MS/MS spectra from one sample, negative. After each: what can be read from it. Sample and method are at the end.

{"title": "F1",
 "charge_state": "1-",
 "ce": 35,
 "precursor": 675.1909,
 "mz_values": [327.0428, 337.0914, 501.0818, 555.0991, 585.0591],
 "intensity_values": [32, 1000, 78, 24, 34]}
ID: Composition C32H35O16-; not identified further. This ion alone may not settle the call. (p = 0.94). Eluted at 1106 s.

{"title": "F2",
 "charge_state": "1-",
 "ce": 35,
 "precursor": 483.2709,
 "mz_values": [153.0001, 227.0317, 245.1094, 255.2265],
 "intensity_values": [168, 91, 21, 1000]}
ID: Ion C22H44O9P-, likely [M-H]- of C22H45O9P; structure open. Class: Glycerophospholipids. (p = 0.99). Eluted at 2492 s.

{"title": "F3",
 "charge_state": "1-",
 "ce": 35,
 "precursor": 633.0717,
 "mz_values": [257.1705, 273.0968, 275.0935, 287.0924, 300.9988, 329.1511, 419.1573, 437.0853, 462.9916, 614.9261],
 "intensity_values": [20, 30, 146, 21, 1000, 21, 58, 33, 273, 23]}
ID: Corilagin, O=C(OC1OC2COC(=O)c3cc(O)c(O)c(O)c3-c3c(cc(O)c(O)c3O)C(=O)OC(C2O)C1O)c1cc(O)c(O)c(O)c1 or a close isomer (C27H22O18, [M-H]-). Class: Tannins. (p = 0.95). Eluted at 1125 s.
Ranked candidates for C27H22O18 [M-H]-: Corilagin, O=C(OC1OC2COC(=O)c3cc(O)c(O)c(O)c3-c3c(cc(O)c(O)c3O)C(=O)OC(C2O)C1O)c1cc(O)c(O)c(O)c1 (0.44); Strictinin, O=C(OC1OC2COC(=O)c3cc(O)c(O)c(O)c3-c3c(cc(O)c(O)c3O)C(=O)OC2C(O)C1O)c1cc(O)c(O)c(O)c1 (0.07); sanguiin h4, O=C(OC1OC(CO)C(O)C2OC(=O)c3cc(O)c(O)c(O)c3-c3c(cc(O)c(O)c3O)C(=O)OC12)c1cc(O)c(O)c(O)c1 (0.03); not listed (0.46)

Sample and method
Listed for the study as a whole: Jatropha curcas, blank sample
Acquired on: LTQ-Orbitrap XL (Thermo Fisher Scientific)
Run details: isolate: KDRI2022_SE15_JC0004; tissue: fruit; dev stage: stage 4; organism: Jatropha curcas
Title: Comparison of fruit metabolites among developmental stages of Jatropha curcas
